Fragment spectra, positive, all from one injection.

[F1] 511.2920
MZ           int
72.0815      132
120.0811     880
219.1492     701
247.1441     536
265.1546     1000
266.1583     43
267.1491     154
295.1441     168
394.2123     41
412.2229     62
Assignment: C28H39N4O5+; most likely C28H38N4O5 as [M+H]+. No structure assigned. (p = 0.99). Observed at 31.2 min.
Ranked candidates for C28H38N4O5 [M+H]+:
CC(C)C(N)C(=O)NC(Cc1ccccc1)C(=O)NC(Cc1ccccc1)C(=O)NC(C(=O)O)C(C)C (in silico) 20%
Bilaid A, CC(C)C(NC(=O)C(N)Cc1ccccc1)C(=O)NC(C(=O)NC(Cc1ccccc1)C(=O)O)C(C)C 5%
none of these 75%
Peaks:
72.0815 C4H10N+
120.0811 C8H10N+
219.1492 C13H19N2O+
247.1441 C14H19N2O2+
265.1546 C14H21N2O3+
267.1491 C17H19N2O+
295.1441 C18H19N2O2+
394.2123 C23H28N3O3+
412.2229 C23H30N3O4+

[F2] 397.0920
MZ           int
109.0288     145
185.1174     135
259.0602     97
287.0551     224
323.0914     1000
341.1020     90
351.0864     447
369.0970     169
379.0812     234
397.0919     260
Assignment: The ion is C21H17O8+. (p = 0.99). Observed at 31.3 min.
Peaks:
109.0288 C6H5O2+
259.0602 C14H11O5+
287.0551 C15H11O6+
323.0914 C19H15O5+
341.1020 C19H17O6+
351.0864 C20H15O6+
369.0970 C20H17O7+
379.0812 C21H15O7+
397.0919 precursor

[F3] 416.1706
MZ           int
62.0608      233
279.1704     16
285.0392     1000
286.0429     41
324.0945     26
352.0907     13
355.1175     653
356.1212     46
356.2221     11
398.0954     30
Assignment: C22H26NO7+; most likely C22H25NO7 as [M+H]+. No structure assigned. Likely class: Anthracenes. (p = 0.93). Observed at 31.3 min.
Ranked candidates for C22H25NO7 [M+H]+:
CCCCCC(NCCO)c1c(O)cc2c(c1O)C(=O)c1c(O)cc(O)cc1C2=O (in silico) 14%
none of these 86%
Peaks:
62.0608 C2H8NO+
285.0392 C15H9O6+
355.1175 C20H19O6+

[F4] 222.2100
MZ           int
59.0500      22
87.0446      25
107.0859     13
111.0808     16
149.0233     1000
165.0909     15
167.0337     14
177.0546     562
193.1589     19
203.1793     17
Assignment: Unknown. Observed at 31.4 min.

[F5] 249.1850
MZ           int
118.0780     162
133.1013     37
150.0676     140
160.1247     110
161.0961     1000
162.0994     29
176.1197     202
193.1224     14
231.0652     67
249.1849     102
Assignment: The ion is C16H25O2+. (p = 0.98). Observed at 31.4 min.
Peaks:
118.0780 C9H10+•
150.0676 C9H10O2+•
160.1247 C12H16+•
161.0961 C11H13O+
176.1197 C12H16O+•
249.1849 precursor

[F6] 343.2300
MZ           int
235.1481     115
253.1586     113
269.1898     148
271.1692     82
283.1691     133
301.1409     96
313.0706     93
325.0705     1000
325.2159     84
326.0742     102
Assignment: Not annotated. Observed at 31.5 min.

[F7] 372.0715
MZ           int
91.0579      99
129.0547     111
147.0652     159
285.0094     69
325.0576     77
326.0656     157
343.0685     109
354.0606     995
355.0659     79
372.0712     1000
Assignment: Formula C18H13NO8 ([M+H]+), rings plus double bonds: 13. No structure assigned. Observed at 31.6 min.
Peaks:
326.0656 C17H12NO6+
343.0685 C17H13NO7+•
354.0606 C18H12NO7+
372.0712 precursor

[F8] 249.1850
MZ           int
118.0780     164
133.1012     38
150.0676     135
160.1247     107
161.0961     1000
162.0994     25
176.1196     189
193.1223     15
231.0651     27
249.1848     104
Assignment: The ion is C16H25O2+. (p = 0.98). Observed at 31.7 min.
Peaks:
118.0780 C9H10+•
150.0676 C9H10O2+•
160.1247 C12H16+•
161.0961 C11H13O+
176.1196 C12H16O+•
249.1848 precursor

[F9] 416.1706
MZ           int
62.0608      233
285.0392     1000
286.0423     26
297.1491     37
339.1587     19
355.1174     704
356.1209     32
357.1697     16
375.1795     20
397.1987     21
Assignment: The ion is C22H26NO7+. (p = 0.93). Observed at 31.8 min.
Peaks:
62.0608 C2H8NO+
285.0392 C15H9O6+
355.1174 C20H19O6+

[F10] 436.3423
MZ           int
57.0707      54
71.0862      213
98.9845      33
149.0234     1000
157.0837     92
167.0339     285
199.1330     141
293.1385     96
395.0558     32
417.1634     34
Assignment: C26H46NO4+; most likely C26H42O4 as [M+NH4]+. No structure assigned. (p = 0.90). Observed at 31.8 min.
Ranked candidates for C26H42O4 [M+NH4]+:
Dinonyl phthalate, CCCCCCCCCOC(=O)c1ccccc1C(=O)OCCCCCCCCC 11%
Octyl decyl phthalate, CCCCCCCCCCOC(=O)c1ccccc1C(=O)OCCCCCCCC 5%
1-O-heptyl 2-O-undecyl benzene-1,2-dicarboxylate, CCCCCCCCCCCOC(=O)c1ccccc1C(=O)OCCCCCCC 4%
bis(2-ethylheptyl) benzene-1,2-dicarboxylate, CCCCCC(CC)COC(=O)c1ccccc1C(=O)OCC(CC)CCCCC 3%
none of these 77%
Peaks:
57.0707 C4H9+
71.0862 C5H11+
149.0234 C8H5O3+
167.0339 C8H7O4+
199.1330 C11H19O3+

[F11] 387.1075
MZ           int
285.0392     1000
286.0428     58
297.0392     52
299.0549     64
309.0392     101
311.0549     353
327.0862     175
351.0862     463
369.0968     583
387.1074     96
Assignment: C20H19O8+; most likely C20H18O8 as [M+H]+. No structure assigned. Likely class: Anthracenes. (p = 0.99). Observed at 31.9 min.
Ranked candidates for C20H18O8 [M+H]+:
versicolorone, CC(=O)CCC(CO)c1c(O)cc2c(c1O)C(=O)c1c(O)cc(O)cc1C2=O 19%
CC1(O)CCC(c2c(O)cc3c(c2O)C(=O)c2c(O)cc(O)cc2C3=O)CO1 8%
CC(=O)CCCC(O)c1c(O)cc2c(c1O)C(=O)c1c(O)cc(O)cc1C2=O 7%
none of these 66%
Peaks:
285.0392 C15H9O6+
297.0392 C16H9O6+
299.0549 C16H11O6+
309.0392 C17H9O6+
311.0549 C17H11O6+
327.0862 C18H15O6+
351.0862 C20H15O6+
369.0968 C20H17O7+
387.1074 precursor

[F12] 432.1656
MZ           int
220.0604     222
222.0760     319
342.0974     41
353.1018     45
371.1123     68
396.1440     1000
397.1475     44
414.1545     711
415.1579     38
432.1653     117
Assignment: C22H26NO8+; most likely C22H25NO8 as [M+H]+. No structure assigned. (p = 0.86). Observed at 31.9 min.
Peaks:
220.0604 C11H10NO4+
222.0760 C11H12NO4+
342.0974 C18H16NO6+
353.1018 C20H17O6+
371.1123 C20H19O7+
396.1440 C22H22NO6+
414.1545 C22H24NO7+
432.1653 precursor

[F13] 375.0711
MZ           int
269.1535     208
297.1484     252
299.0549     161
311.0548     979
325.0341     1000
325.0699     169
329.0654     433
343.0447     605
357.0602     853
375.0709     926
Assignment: The ion is C18H15O9+. (p = 0.98). Observed at 31.9 min.
Peaks:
299.0549 C16H11O6+
311.0548 C17H11O6+
325.0341 C17H9O7+
329.0654 C17H13O7+
343.0447 C17H11O8+
357.0602 C18H13O8+
375.0709 precursor

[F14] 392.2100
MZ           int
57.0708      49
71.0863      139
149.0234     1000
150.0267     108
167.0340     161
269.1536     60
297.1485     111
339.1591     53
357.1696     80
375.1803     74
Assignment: Unassigned. Observed at 31.9 min.

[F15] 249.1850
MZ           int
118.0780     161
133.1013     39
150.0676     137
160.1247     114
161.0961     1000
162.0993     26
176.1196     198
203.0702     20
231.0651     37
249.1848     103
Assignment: The ion is C16H25O2+. (p = 0.98). Observed at 32.0 min.
Peaks:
118.0780 C9H10+•
150.0676 C9H10O2+•
160.1247 C12H16+•
161.0961 C11H13O+
176.1196 C12H16O+•
249.1848 precursor

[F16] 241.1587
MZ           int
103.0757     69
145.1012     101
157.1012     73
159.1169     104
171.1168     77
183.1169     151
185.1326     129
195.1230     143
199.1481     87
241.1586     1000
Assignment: The ion is C17H21O+. (p = 0.99). Observed at 32.1 min.
Peaks:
145.1012 C11H13+
157.1012 C12H13+
159.1169 C12H15+
171.1168 C13H15+
183.1169 C14H15+
185.1326 C14H17+
199.1481 C15H19+
241.1586 precursor

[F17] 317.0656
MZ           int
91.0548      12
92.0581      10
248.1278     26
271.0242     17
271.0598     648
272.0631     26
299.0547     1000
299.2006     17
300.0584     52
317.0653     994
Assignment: The ion is C16H13O7+. (p = 1.00). Observed at 32.1 min.
Peaks:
271.0598 C15H11O5+
299.0547 C16H11O6+
317.0653 precursor

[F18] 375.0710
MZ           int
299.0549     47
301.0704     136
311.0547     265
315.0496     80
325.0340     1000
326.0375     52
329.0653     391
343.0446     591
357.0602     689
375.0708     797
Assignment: C18H15O9+; most likely C18H14O9 as [M+H]+. No structure assigned. (p = 0.94). Observed at 32.2 min.
Peaks:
299.0549 C16H11O6+
301.0704 C16H13O6+
311.0547 C17H11O6+
315.0496 C16H11O7+
325.0340 C17H9O7+
329.0653 C17H13O7+
343.0446 C17H11O8+
357.0602 C18H13O8+
375.0708 precursor

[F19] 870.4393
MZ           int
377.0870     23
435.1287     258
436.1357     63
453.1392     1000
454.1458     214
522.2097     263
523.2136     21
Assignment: No confident match or formula. Observed at 32.2 min.

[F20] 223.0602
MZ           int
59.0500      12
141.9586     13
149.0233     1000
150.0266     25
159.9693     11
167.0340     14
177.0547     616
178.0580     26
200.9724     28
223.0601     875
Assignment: C11H11O5+; most likely C11H10O5 as [M+H]+. No structure assigned. (p = 0.91). Observed at 32.2 min.
Ranked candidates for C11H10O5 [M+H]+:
ethyl 2-(1,3-benzodioxol-5-yl)-2-oxoacetate, CCOC(=O)C(=O)c1ccc2c(c1)OCO2 5%
2-(2-oxopropoxycarbonyl)benzoic acid, CC(=O)COC(=O)c1ccccc1C(=O)O 4%
2-(oxiran-2-ylmethoxycarbonyl)benzoic acid, O=C(O)c1ccccc1C(=O)OCC1CO1 3%
none of these 88%
Peaks:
149.0233 C8H5O3+
177.0547 C10H9O3+
223.0601 precursor

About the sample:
Organism or sample type: Aspergillus nidulans
Mass spectrometer: Q Exactive
Preparation in this study: Organic solvent extracts of fungal cultures analysed by LC-MS/MS on a Q Exactive.
Strain: FGSC A4
Genotype: wild type
Extract: organic solvent extract
Project: Effect of HDAC inhibition on metabolome of Aspergillus nidulans and discovery of many aspercryptins
